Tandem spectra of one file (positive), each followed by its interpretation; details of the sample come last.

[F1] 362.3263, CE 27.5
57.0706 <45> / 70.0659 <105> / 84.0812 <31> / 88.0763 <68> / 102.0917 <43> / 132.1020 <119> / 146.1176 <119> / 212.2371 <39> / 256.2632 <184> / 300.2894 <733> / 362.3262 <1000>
Ion formula C20H44NO4+; adduct and structure open. Likely class: Organonitrogen compounds.
Fragment ions: m/z 362.3262 precursor; m/z 300.2894 C18H38NO2+ loss of C2H6O2; m/z 256.2632 C16H34NO+; m/z 212.2371 C14H30N+; m/z 146.1176 C7H16NO2+; m/z 132.1020 C6H14NO2+; m/z 102.0917 C5H12NO+; m/z 88.0763 C4H10NO+; m/z 84.0812 C5H10N+; m/z 70.0659 C4H8N+; m/z 57.0706 C4H9+

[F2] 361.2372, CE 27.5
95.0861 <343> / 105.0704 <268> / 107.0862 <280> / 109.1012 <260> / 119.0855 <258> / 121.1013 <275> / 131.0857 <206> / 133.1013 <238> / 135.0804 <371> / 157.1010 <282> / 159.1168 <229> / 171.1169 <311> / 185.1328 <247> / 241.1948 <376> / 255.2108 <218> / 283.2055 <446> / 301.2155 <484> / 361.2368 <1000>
Ion formula C22H33O4+; adduct and structure open.
Fragment ions: m/z 361.2368 precursor; m/z 301.2155 C20H29O2+ loss of C2H4O2; m/z 283.2055 C20H27O+ loss of C2H6O3; m/z 255.2108 C19H27+; m/z 241.1948 C18H25+; m/z 185.1328 C14H17+; m/z 171.1169 C13H15+; m/z 159.1168 C12H15+; m/z 157.1010 C12H13+; m/z 135.0804 C9H11O+; m/z 133.1013 C10H13+; m/z 131.0857 C10H11+; m/z 121.1013 C9H13+; m/z 119.0855 C9H11+; m/z 109.1012 C8H13+; m/z 107.0862 C8H11+; m/z 105.0704 C8H9+; m/z 95.0861 C7H11+

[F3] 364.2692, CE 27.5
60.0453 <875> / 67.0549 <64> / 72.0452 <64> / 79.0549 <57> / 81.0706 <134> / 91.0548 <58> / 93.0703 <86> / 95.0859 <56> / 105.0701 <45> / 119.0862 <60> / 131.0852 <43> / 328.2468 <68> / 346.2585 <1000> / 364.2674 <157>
Ion C18H38NO6+, likely [M+H]+ of C18H37NO6; structure open. Likely class: Pyrrolidines.
Fragment ions: m/z 364.2674 precursor; m/z 346.2585 C18H36NO5+ loss of H2O; m/z 131.0852 C10H11+; m/z 119.0862 C9H11+; m/z 105.0701 C8H9+; m/z 95.0859 C7H11+; m/z 93.0703 C7H9+; m/z 91.0548 C7H7+; m/z 81.0706 C6H9+; m/z 79.0549 C6H7+; m/z 72.0452 C3H6NO+; m/z 67.0549 C5H7+; m/z 60.0453 C2H6NO+

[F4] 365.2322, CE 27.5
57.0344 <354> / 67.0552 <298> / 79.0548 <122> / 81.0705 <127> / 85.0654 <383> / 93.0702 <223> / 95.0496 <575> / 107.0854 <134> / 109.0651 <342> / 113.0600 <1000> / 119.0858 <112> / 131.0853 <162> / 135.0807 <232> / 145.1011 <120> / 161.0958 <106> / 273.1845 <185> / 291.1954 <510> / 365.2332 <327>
Ion formula C21H33O5+; adduct and structure open.
Fragment ions: m/z 365.2332 precursor; m/z 291.1954 C18H27O3+ loss of C3H6O2; m/z 273.1845 C18H25O2+ loss of C3H8O3; m/z 161.0958 C11H13O+; m/z 145.1011 C11H13+; m/z 135.0807 C9H11O+; m/z 131.0853 C10H11+; m/z 119.0858 C9H11+; m/z 113.0600 C6H9O2+; m/z 109.0651 C7H9O+; m/z 107.0854 C8H11+; m/z 95.0496 C6H7O+; m/z 93.0702 C7H9+; m/z 85.0654 C5H9O+; m/z 81.0705 C6H9+; m/z 79.0548 C6H7+; m/z 67.0552 C5H7+; m/z 57.0344 C3H5O+

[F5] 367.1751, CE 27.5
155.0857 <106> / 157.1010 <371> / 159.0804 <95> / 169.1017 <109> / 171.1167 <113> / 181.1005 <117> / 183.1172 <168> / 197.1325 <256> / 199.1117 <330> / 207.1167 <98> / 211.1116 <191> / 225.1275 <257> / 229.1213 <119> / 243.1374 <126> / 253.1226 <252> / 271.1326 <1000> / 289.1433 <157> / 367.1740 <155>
Ion C19H27O7+, likely [M+H]+ of C19H26O7; structure open.
Fragment ions: m/z 367.1740 precursor; m/z 289.1433 C17H21O4+ loss of C2H6O3; m/z 271.1326 C17H19O3+ loss of C2H8O4; m/z 253.1226 C17H17O2+; m/z 243.1374 C16H19O2+; m/z 225.1275 C16H17O+; m/z 207.1167 C16H15+; m/z 199.1117 C14H15O+; m/z 197.1325 C15H17+; m/z 183.1172 C14H15+; m/z 181.1005 C14H13+; m/z 171.1167 C13H15+; m/z 169.1017 C13H13+; m/z 159.0804 C11H11O+; m/z 157.1010 C12H13+; m/z 155.0857 C12H11+

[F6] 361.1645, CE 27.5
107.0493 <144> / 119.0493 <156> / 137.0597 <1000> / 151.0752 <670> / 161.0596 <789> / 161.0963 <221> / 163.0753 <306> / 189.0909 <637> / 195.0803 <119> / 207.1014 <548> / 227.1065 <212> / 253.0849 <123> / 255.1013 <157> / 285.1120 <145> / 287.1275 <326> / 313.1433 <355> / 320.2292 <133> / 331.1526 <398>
Ion formula C20H25O6+; adduct and structure open.
Fragment ions: m/z 313.1433 C19H21O4+ loss of CH4O2; m/z 287.1275 C17H19O4+ loss of C3H6O2; m/z 285.1120 C17H17O4+ loss of C3H8O2; m/z 255.1013 C16H15O3+; m/z 227.1065 C15H15O2+; m/z 207.1014 C12H15O3+; m/z 195.0803 C14H11O+; m/z 189.0909 C12H13O2+; m/z 163.0753 C10H11O2+; m/z 161.0963 C11H13O+; m/z 161.0596 C10H9O2+; m/z 151.0752 C9H11O2+; m/z 137.0597 C8H9O2+; m/z 119.0493 C8H7O+; m/z 107.0493 C7H7O+

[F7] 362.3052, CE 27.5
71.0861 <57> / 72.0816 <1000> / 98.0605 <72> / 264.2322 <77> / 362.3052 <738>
Ion formula C23H40NO2+; adduct and structure open. Likely class: Pyrrolidines.
Fragment ions: m/z 362.3052 precursor; m/z 264.2322 C17H30NO+ loss of C6H10O; m/z 98.0605 C5H8NO+; m/z 72.0816 C4H10N+; m/z 71.0861 C5H11+

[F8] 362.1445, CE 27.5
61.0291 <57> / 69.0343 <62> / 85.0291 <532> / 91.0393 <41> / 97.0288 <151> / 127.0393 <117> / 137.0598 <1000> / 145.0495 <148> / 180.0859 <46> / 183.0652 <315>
Ion C15H24NO9+, likely [M+NH4]+ of C15H20O9; structure open.
Fragment ions: m/z 183.0652 C9H11O4+; m/z 180.0859 C6H14NO5+; m/z 145.0495 C6H9O4+; m/z 137.0598 C8H9O2+; m/z 127.0393 C6H7O3+; m/z 97.0288 C5H5O2+; m/z 91.0393 C3H7O3+; m/z 85.0291 C4H5O2+; m/z 69.0343 C4H5O+; m/z 61.0291 C2H5O2+

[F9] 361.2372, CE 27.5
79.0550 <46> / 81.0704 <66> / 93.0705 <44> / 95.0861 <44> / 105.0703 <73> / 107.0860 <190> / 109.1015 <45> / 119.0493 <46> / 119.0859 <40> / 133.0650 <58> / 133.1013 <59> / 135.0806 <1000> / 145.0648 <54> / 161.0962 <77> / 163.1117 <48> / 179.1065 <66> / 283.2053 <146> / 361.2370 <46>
Ion C22H33O4+, likely [M+H]+ of C22H32O4; structure open. Likely class: Prenol lipids.
Fragment ions: m/z 361.2370 precursor; m/z 283.2053 C20H27O+ loss of C2H6O3; m/z 179.1065 C11H15O2+; m/z 163.1117 C11H15O+; m/z 161.0962 C11H13O+; m/z 145.0648 C10H9O+; m/z 135.0806 C9H11O+; m/z 133.1013 C10H13+; m/z 133.0650 C9H9O+; m/z 119.0859 C9H11+; m/z 119.0493 C8H7O+; m/z 109.1015 C8H13+; m/z 107.0860 C8H11+; m/z 105.0703 C8H9+; m/z 95.0861 C7H11+; m/z 93.0705 C7H9+; m/z 81.0704 C6H9+; m/z 79.0550 C6H7+

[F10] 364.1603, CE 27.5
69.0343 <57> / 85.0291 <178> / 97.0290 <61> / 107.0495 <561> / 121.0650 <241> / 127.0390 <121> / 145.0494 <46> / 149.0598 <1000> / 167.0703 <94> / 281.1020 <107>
Ion C15H26NO9+, likely [M+NH4]+ of C15H22O9; structure open.
Fragment ions: m/z 281.1020 C14H17O6+ loss of CH9NO3; m/z 167.0703 C9H11O3+; m/z 149.0598 C9H9O2+; m/z 145.0494 C6H9O4+; m/z 127.0390 C6H7O3+; m/z 121.0650 C8H9O+; m/z 107.0495 C7H7O+; m/z 97.0290 C5H5O2+; m/z 85.0291 C4H5O2+; m/z 69.0343 C4H5O+

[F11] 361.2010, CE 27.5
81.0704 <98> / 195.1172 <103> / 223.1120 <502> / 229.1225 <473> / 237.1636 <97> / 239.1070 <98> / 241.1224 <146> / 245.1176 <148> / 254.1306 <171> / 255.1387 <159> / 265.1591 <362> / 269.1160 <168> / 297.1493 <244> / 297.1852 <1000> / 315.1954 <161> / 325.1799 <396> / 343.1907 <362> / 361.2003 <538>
Ion formula C21H29O5+; adduct and structure open.
Fragment ions: m/z 361.2003 precursor; m/z 343.1907 C21H27O4+ loss of H2O; m/z 325.1799 C21H25O3+ loss of 2 H2O; m/z 315.1954 C20H27O3+ loss of CH2O2; m/z 297.1852 C20H25O2+ loss of CH2O2 + H2O; m/z 297.1493 C19H21O3+ loss of C2H8O2; m/z 265.1591 C19H21O+ loss of C2H8O4; m/z 255.1387 C17H19O2+; m/z 254.1306 C17H18O2+•; m/z 245.1176 C15H17O3+; m/z 241.1224 C16H17O2+; m/z 237.1636 C18H21+; m/z 229.1225 C15H17O2+; m/z 195.1172 C15H15+; m/z 81.0704 C6H9+

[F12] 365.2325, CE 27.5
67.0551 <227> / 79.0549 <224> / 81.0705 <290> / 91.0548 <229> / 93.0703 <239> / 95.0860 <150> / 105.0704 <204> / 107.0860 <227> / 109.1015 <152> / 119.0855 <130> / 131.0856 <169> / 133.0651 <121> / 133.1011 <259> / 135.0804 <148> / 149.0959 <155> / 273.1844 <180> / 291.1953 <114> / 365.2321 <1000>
Ion formula C21H33O5+; adduct and structure open.
Fragment ions: m/z 365.2321 precursor; m/z 291.1953 C18H27O3+ loss of C3H6O2; m/z 273.1844 C18H25O2+ loss of C3H8O3; m/z 149.0959 C10H13O+; m/z 135.0804 C9H11O+; m/z 133.1011 C10H13+; m/z 133.0651 C9H9O+; m/z 131.0856 C10H11+; m/z 119.0855 C9H11+; m/z 109.1015 C8H13+; m/z 107.0860 C8H11+; m/z 105.0704 C8H9+; m/z 95.0860 C7H11+; m/z 93.0703 C7H9+; m/z 91.0548 C7H7+; m/z 81.0705 C6H9+; m/z 79.0549 C6H7+; m/z 67.0551 C5H7+

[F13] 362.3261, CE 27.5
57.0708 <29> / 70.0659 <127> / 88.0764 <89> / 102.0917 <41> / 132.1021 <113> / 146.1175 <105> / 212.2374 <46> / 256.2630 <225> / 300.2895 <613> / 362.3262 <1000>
Ion formula C20H44NO4+; adduct and structure open.
Fragment ions: m/z 362.3262 precursor; m/z 300.2895 C18H38NO2+ loss of C2H6O2; m/z 256.2630 C16H34NO+; m/z 212.2374 C14H30N+; m/z 146.1175 C7H16NO2+; m/z 132.1021 C6H14NO2+; m/z 102.0917 C5H12NO+; m/z 88.0764 C4H10NO+; m/z 70.0659 C4H8N+; m/z 57.0708 C4H9+

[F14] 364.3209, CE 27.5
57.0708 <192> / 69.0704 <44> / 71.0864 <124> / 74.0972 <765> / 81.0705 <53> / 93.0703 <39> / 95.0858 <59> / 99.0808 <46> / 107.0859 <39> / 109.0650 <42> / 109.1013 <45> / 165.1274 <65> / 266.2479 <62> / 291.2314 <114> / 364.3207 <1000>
Ion C23H42NO2+, likely [M+H]+ of C23H41NO2; structure open. Likely class: Fatty Acyls.
Fragment ions: m/z 364.3207 precursor; m/z 291.2314 C19H31O2+ loss of C4H11N; m/z 266.2479 C17H32NO+ loss of C6H10O; m/z 165.1274 C11H17O+; m/z 109.1013 C8H13+; m/z 109.0650 C7H9O+; m/z 107.0859 C8H11+; m/z 99.0808 C6H11O+; m/z 95.0858 C7H11+; m/z 93.0703 C7H9+; m/z 81.0705 C6H9+; m/z 74.0972 C4H12N+; m/z 71.0864 C5H11+; m/z 69.0704 C5H9+; m/z 57.0708 C4H9+

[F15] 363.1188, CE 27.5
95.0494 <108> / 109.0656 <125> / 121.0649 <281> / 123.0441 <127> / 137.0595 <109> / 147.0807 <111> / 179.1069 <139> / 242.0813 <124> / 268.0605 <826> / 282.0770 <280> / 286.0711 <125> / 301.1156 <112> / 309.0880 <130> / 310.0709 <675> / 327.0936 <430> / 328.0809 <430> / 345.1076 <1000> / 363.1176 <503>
Ion formula C17H19N2O7+; adduct and structure open.
Fragment ions: m/z 363.1176 precursor; m/z 345.1076 C17H17N2O6+ loss of H2O; m/z 328.0809 C17H14NO6+ loss of H2O + NH3; m/z 310.0709 C17H12NO5+ loss of 2 H2O + NH3; m/z 309.0880 C17H13N2O4+ loss of 3 H2O; m/z 286.0711 C15H12NO5+ loss of C2H7NO2; m/z 282.0770 C16H12NO4+ loss of CH7NO3; m/z 268.0605 C15H10NO4+ loss of C2H9NO3; m/z 242.0813 C14H12NO3+; m/z 179.1069 C11H15O2+; m/z 147.0807 C10H11O+; m/z 137.0595 C8H9O2+; m/z 123.0441 C7H7O2+; m/z 121.0649 C8H9O+; m/z 109.0656 C7H9O+; m/z 95.0494 C6H7O+

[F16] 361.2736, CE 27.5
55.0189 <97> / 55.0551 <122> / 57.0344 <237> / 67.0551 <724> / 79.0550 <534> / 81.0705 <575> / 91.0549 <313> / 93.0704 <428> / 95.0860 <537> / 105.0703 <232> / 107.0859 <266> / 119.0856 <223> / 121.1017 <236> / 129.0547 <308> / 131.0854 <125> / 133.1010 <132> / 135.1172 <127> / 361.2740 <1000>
Ion formula C23H37O3+; adduct and structure open.
Fragment ions: m/z 361.2740 precursor; m/z 135.1172 C10H15+; m/z 133.1010 C10H13+; m/z 131.0854 C10H11+; m/z 129.0547 C6H9O3+; m/z 121.1017 C9H13+; m/z 119.0856 C9H11+; m/z 107.0859 C8H11+; m/z 105.0703 C8H9+; m/z 95.0860 C7H11+; m/z 93.0704 C7H9+; m/z 91.0549 C7H7+; m/z 81.0705 C6H9+; m/z 79.0550 C6H7+; m/z 67.0551 C5H7+; m/z 57.0344 C3H5O+; m/z 55.0551 C4H7+; m/z 55.0189 C3H3O+

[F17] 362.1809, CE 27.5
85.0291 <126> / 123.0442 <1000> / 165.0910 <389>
Ion C16H28NO8+, likely [M+NH4]+ of C16H24O8; structure open.
Fragment ions: m/z 165.0910 C10H13O2+; m/z 123.0442 C7H7O2+; m/z 85.0291 C4H5O2+

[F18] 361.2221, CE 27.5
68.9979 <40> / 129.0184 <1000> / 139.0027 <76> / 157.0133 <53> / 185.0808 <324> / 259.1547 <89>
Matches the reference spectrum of Tributyl citrate. Formula C18H32O7, ion [M+H]+, structure CCCCOC(=O)CC(O)(CC(=O)OCCCC)C(=O)OCCCC. Stereochemistry is not determined. Belongs to Organic acids and derivatives > Carboxylic acids and derivatives.
Fragment ions: m/z 185.0808 C9H13O4+; m/z 157.0133 C6H5O5+; m/z 129.0184 C5H5O4+; m/z 68.9979 C3HO2+

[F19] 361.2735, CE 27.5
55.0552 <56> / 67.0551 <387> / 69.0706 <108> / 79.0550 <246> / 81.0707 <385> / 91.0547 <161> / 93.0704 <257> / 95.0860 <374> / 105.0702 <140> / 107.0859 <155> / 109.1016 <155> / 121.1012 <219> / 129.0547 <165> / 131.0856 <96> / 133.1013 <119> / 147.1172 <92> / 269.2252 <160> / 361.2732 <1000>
Ion formula C23H37O3+; adduct and structure open.
Fragment ions: m/z 361.2732 precursor; m/z 147.1172 C11H15+; m/z 133.1013 C10H13+; m/z 131.0856 C10H11+; m/z 129.0547 C6H9O3+; m/z 121.1012 C9H13+; m/z 109.1016 C8H13+; m/z 107.0859 C8H11+; m/z 105.0702 C8H9+; m/z 95.0860 C7H11+; m/z 93.0704 C7H9+; m/z 91.0547 C7H7+; m/z 81.0707 C6H9+; m/z 79.0550 C6H7+; m/z 69.0706 C5H9+; m/z 67.0551 C5H7+; m/z 55.0552 C4H7+

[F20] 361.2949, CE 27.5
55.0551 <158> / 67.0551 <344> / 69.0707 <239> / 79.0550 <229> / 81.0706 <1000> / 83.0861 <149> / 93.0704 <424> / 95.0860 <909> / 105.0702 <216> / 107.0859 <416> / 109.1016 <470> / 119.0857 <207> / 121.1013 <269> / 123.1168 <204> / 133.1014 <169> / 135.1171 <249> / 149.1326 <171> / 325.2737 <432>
Ion C20H41O5+, likely [M+H]+ of C20H40O5; structure open. Likely class: Prenol lipids.
Fragment ions: m/z 325.2737 C20H37O3+ loss of 2 H2O; m/z 149.1326 C11H17+; m/z 135.1171 C10H15+; m/z 133.1014 C10H13+; m/z 123.1168 C9H15+; m/z 121.1013 C9H13+; m/z 119.0857 C9H11+; m/z 109.1016 C8H13+; m/z 107.0859 C8H11+; m/z 105.0702 C8H9+; m/z 95.0860 C7H11+; m/z 93.0704 C7H9+; m/z 83.0861 C6H11+; m/z 81.0706 C6H9+; m/z 79.0550 C6H7+; m/z 69.0707 C5H9+; m/z 67.0551 C5H7+; m/z 55.0551 C4H7+

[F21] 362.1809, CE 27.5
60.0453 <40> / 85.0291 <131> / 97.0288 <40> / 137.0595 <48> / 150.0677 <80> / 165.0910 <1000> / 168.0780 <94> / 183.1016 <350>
Ion C16H28NO8+, likely [M+NH4]+ of C16H24O8; structure open.
Ranked candidates for C16H24O8 [M+NH4]+: CC(C)c1cc(O)c(CO)cc1OC1OC(CO)C(O)C(O)C1O (in silico) (0.14); other (0.86)
Fragment ions: m/z 183.1016 C10H15O3+; m/z 165.0910 C10H13O2+; m/z 137.0595 C8H9O2+; m/z 97.0288 C5H5O2+; m/z 85.0291 C4H5O2+

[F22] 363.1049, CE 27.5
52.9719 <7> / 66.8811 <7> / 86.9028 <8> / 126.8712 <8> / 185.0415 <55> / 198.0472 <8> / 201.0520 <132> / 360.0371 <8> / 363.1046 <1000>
Ion formula C16H20NaO8+; adduct and structure open.
Ranked candidates for C16H20O8 [M+Na]+: COc1ccc(C=CC(=O)OC2OC(CO)C(O)C(O)C2O)cc1 (in silico) (0.05); Cc1ccc(C=CC(=O)OC2OC(CO)C(O)C(O)C2O)cc1O (0.05); other (0.90)
Fragment ions: m/z 363.1046 precursor; m/z 201.0520 C10H10NaO3+; m/z 185.0415 C6H10NaO5+

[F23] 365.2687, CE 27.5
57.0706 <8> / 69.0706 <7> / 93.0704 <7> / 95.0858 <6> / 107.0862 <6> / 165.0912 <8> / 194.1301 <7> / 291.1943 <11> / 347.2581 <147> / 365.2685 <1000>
Ion C22H37O4+, likely [M+H]+ of C22H36O4; structure open.
Fragment ions: m/z 365.2685 precursor; m/z 347.2581 C22H35O3+ loss of H2O; m/z 165.0912 C10H13O2+; m/z 107.0862 C8H11+; m/z 95.0858 C7H11+; m/z 93.0704 C7H9+; m/z 69.0706 C5H9+; m/z 57.0706 C4H9+

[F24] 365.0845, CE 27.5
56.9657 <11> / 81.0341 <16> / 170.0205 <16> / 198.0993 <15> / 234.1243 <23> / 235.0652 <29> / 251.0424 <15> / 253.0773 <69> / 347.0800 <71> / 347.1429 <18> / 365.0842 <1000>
Unassigned.

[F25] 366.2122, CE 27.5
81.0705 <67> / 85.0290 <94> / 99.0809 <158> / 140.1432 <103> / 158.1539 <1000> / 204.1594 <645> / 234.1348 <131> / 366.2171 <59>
Ion C16H32NO8+, likely [M+H]+ of C16H31NO8; structure open.
Fragment ions: m/z 234.1348 C10H20NO5+; m/z 204.1594 C10H22NO3+; m/z 158.1539 C9H20NO+; m/z 140.1432 C9H18N+; m/z 99.0809 C6H11O+; m/z 85.0290 C4H5O2+; m/z 81.0705 C6H9+

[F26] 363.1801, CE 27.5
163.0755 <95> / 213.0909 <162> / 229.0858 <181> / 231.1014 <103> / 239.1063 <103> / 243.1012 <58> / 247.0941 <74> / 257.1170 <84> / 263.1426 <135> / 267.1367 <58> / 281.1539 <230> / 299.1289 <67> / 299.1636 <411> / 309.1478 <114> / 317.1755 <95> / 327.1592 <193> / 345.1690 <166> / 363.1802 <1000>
Ion C20H27O6+, likely [M+H]+ of C20H26O6; structure open.
Fragment ions: m/z 363.1802 precursor; m/z 345.1690 C20H25O5+ loss of H2O; m/z 327.1592 C20H23O4+ loss of 2 H2O; m/z 317.1755 C19H25O4+ loss of CH2O2; m/z 309.1478 C20H21O3+ loss of 3 H2O; m/z 299.1636 C19H23O3+ loss of CH2O2 + H2O; m/z 299.1289 C18H19O4+ loss of C2H8O2; m/z 281.1539 C19H21O2+ loss of CH6O4; m/z 263.1426 C19H19O+; m/z 257.1170 C16H17O3+; m/z 243.1012 C15H15O3+; m/z 231.1014 C14H15O3+; m/z 229.0858 C14H13O3+; m/z 213.0909 C14H13O2+; m/z 163.0755 C10H11O2+

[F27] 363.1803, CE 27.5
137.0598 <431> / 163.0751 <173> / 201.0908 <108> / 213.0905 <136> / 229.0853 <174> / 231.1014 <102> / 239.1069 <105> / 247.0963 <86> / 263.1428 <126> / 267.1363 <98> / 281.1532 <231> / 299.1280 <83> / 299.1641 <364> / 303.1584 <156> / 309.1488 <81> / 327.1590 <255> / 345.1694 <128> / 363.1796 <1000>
Ion C20H27O6+, likely [M+H]+ of C20H26O6; structure open.
Fragment ions: m/z 363.1796 precursor; m/z 345.1694 C20H25O5+ loss of H2O; m/z 327.1590 C20H23O4+ loss of 2 H2O; m/z 309.1488 C20H21O3+ loss of 3 H2O; m/z 303.1584 C18H23O4+ loss of C2H4O2; m/z 299.1641 C19H23O3+ loss of CH2O2 + H2O; m/z 299.1280 C18H19O4+ loss of C2H8O2; m/z 281.1532 C19H21O2+ loss of CH6O4; m/z 263.1428 C19H19O+; m/z 247.0963 C14H15O4+; m/z 231.1014 C14H15O3+; m/z 229.0853 C14H13O3+; m/z 213.0905 C14H13O2+; m/z 201.0908 C13H13O2+; m/z 163.0751 C10H11O2+; m/z 137.0598 C8H9O2+

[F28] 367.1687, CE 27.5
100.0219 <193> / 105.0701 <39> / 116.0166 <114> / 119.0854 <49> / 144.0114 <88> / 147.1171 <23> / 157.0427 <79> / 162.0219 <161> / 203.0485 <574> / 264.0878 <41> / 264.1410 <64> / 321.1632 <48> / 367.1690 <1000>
Ion formula C18H27N2O4S+; adduct and structure open.
Fragment ions: m/z 367.1690 precursor; m/z 321.1632 C17H25N2O2S+ loss of CH2O2; m/z 264.1410 C15H22NOS+; m/z 203.0485 C7H11N2O3S+; m/z 162.0219 C5H8NO3S+; m/z 157.0427 C6H9N2OS+; m/z 147.1171 C11H15+; m/z 144.0114 C5H6NO2S+; m/z 119.0854 C9H11+; m/z 116.0166 C4H6NOS+; m/z 105.0701 C8H9+; m/z 100.0219 C4H6NS+

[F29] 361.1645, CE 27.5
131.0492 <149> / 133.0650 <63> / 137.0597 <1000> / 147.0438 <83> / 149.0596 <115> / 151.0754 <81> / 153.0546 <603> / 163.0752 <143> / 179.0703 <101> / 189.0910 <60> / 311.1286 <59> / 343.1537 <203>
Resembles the [M+H-H2O]+ spectrum of Secoisolariciresinol (COc1cc(CC(CO)C(CO)Cc2ccc(O)c(OC)c2)ccc1O, m/z 345.1697); the precursor differs by +O. That gives C20H25O6+. Treat the relationship as a lead only.
Fragment ions: m/z 343.1537 C20H23O5+ loss of H2O; m/z 311.1286 C19H19O4+ loss of CH6O2; m/z 189.0910 C12H13O2+; m/z 179.0703 C10H11O3+; m/z 163.0752 C10H11O2+; m/z 153.0546 C8H9O3+; m/z 151.0754 C9H11O2+; m/z 149.0596 C9H9O2+; m/z 147.0438 C9H7O2+; m/z 137.0597 C8H9O2+; m/z 133.0650 C9H9O+; m/z 131.0492 C9H7O+

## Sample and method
Study organism: Taxus wallichiana var. chinensis
Mass spectrometer: Q Exactive
Dataset: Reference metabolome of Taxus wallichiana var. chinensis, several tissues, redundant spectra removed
